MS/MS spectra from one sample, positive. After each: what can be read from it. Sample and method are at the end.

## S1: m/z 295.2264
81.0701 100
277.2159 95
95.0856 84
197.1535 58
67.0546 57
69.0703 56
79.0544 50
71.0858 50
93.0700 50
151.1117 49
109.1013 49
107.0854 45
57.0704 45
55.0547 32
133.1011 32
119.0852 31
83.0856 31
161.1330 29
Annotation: Ion formula C18H31O3+; adduct and structure open. Retention time: 401 s.
Peak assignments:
277.2159: C18H29O2+
197.1535: C12H21O2+
161.1330: C12H17+
151.1117: C10H15O+
133.1011: C10H13+
119.0852: C9H11+
109.1013: C8H13+
107.0854: C8H11+
95.0856: C7H11+
93.0700: C7H9+
83.0856: C6H11+
81.0701: C6H9+
79.0544: C6H7+
71.0858: C5H11+
69.0703: C5H9+
67.0546: C5H7+
57.0704: C4H9+
55.0547: C4H7+

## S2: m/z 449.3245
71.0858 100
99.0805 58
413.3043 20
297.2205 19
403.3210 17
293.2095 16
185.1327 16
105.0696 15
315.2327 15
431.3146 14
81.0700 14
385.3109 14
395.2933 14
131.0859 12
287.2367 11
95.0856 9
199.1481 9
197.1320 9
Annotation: Precursor ion composition C27H45O5+; no structure assigned. Retention time: 425 s.
Peak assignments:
431.3146: C27H43O4+
413.3043: C27H41O3+
403.3210: C26H43O3+
395.2933: C27H39O2+
385.3109: C26H41O2+
315.2327: C21H31O2+
287.2367: C20H31O+
199.1481: C15H19+
197.1320: C15H17+
185.1327: C14H17+
131.0859: C10H11+
105.0696: C8H9+
99.0805: C6H11O+
95.0856: C7H11+
81.0700: C6H9+
71.0858: C5H11+

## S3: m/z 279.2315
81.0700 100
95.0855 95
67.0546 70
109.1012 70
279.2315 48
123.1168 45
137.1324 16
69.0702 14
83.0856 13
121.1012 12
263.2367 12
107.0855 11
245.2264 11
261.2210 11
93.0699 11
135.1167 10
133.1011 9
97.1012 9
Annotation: Ion formula C18H31O2+; adduct and structure open. Retention time: 451 s.
Peak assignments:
279.2315: C18H31O2+ (precursor)
261.2210: C18H29O+
137.1324: C10H17+
135.1167: C10H15+
133.1011: C10H13+
123.1168: C9H15+
121.1012: C9H13+
109.1012: C8H13+
107.0855: C8H11+
97.1012: C7H13+
95.0855: C7H11+
93.0699: C7H9+
83.0856: C6H11+
81.0700: C6H9+
69.0702: C5H9+
67.0546: C5H7+

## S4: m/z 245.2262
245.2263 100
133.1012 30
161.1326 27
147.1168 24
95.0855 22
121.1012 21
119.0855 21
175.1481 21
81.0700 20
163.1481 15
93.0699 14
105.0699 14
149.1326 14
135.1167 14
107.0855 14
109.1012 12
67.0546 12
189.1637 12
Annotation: Ion formula C18H29+; adduct and structure open. Retention time: 475 s.
Peak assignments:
245.2263: C18H29+ (precursor)
189.1637: C14H21+
175.1481: C13H19+
163.1481: C12H19+
161.1326: C12H17+
149.1326: C11H17+
147.1168: C11H15+
135.1167: C10H15+
133.1012: C10H13+
121.1012: C9H13+
119.0855: C9H11+
109.1012: C8H13+
107.0855: C8H11+
105.0699: C8H9+
95.0855: C7H11+
93.0699: C7H9+
81.0700: C6H9+
67.0546: C5H7+

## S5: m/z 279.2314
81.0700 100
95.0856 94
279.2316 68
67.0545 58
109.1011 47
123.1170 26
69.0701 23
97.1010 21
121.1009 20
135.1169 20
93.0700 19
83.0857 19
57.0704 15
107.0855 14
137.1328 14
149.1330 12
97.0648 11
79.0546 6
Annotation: Ion formula C18H31O2+; adduct and structure open. Retention time: 482 s.
Peak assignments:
279.2316: C18H31O2+ (precursor)
149.1330: C11H17+
137.1328: C10H17+
135.1169: C10H15+
123.1170: C9H15+
121.1009: C9H13+
109.1011: C8H13+
107.0855: C8H11+
97.1010: C7H13+
97.0648: C6H9O+
95.0856: C7H11+
93.0700: C7H9+
83.0857: C6H11+
81.0700: C6H9+
79.0546: C6H7+
69.0701: C5H9+
67.0545: C5H7+
57.0704: C4H9+

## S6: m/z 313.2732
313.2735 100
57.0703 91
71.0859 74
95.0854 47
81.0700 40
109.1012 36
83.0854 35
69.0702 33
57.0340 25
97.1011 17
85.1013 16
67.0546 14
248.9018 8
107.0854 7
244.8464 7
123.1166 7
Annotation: Ion formula C19H37O3+; adduct and structure open. Retention time: 485 s.
Peak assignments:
313.2735: C19H37O3+ (precursor)
123.1166: C9H15+
109.1012: C8H13+
107.0854: C8H11+
97.1011: C7H13+
95.0854: C7H11+
85.1013: C6H13+
83.0854: C6H11+
81.0700: C6H9+
71.0859: C5H11+
69.0702: C5H9+
67.0546: C5H7+
57.0703: C4H9+
57.0340: C3H5O+

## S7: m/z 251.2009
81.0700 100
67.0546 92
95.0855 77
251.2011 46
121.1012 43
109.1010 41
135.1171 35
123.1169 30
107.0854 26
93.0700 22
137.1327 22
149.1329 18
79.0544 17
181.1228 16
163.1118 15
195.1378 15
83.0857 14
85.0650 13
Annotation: Ion formula C16H27O2+; adduct and structure open. Retention time: 510 s.
Peak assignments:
251.2011: C16H27O2+ (precursor)
195.1378: C12H19O2+
181.1228: C11H17O2+
163.1118: C11H15O+
149.1329: C11H17+
137.1327: C10H17+
135.1171: C10H15+
123.1169: C9H15+
121.1012: C9H13+
109.1010: C8H13+
107.0854: C8H11+
95.0855: C7H11+
93.0700: C7H9+
85.0650: C5H9O+
83.0857: C6H11+
81.0700: C6H9+
79.0544: C6H7+
67.0546: C5H7+

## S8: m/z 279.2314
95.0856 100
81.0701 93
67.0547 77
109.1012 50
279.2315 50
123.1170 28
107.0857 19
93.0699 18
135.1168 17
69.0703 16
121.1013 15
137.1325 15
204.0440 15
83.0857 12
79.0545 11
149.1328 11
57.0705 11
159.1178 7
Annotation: Ion formula C18H31O2+; adduct and structure open. Retention time: 513 s.
Peak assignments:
279.2315: C18H31O2+ (precursor)
149.1328: C11H17+
137.1325: C10H17+
135.1168: C10H15+
123.1170: C9H15+
121.1013: C9H13+
109.1012: C8H13+
107.0857: C8H11+
95.0856: C7H11+
93.0699: C7H9+
83.0857: C6H11+
81.0701: C6H9+
79.0545: C6H7+
69.0703: C5H9+
67.0547: C5H7+
57.0705: C4H9+

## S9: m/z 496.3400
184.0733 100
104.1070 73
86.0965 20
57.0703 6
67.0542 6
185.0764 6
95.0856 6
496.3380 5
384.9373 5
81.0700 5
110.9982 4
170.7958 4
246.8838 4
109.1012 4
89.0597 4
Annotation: lysophosphatidylcholine; LPC 16:0; C24H50NO7P; [M+H]+. Retention time: 525 s.
Peak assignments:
496.3380: C24H51NO7P+ (precursor)
184.0733: C5H15NO4P+
109.1012: C8H13+
104.1070: C5H14NO+
95.0856: C7H11+
86.0965: C5H12N+
81.0700: C6H9+
67.0542: C5H7+
57.0703: C4H9+

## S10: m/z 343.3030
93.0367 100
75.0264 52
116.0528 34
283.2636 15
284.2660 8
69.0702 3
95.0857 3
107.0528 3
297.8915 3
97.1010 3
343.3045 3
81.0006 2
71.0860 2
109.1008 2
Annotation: No confident match or formula. Retention time: 527 s.

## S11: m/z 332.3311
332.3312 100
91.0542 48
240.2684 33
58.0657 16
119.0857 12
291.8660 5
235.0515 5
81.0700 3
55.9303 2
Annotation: Ion formula C23H42N+; adduct and structure open. Retention time: 550 s.
Peak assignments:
332.3312: C23H42N+ (precursor)
240.2684: C16H34N+
119.0857: C9H11+
91.0542: C7H7+
81.0700: C6H9+
58.0657: C3H8N+

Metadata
Species: Mus musculus
Mass spectrometer: Q Exactive
Preparation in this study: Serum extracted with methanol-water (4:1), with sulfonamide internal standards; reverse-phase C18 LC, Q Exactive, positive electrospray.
Health: healthy
Method: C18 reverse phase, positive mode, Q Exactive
Treatment: control (no sleep deprivation)
Extract: methanol-water (4:1)
Strain: C57BL/6N
Material: serum
Project: ONR Primary - plasma
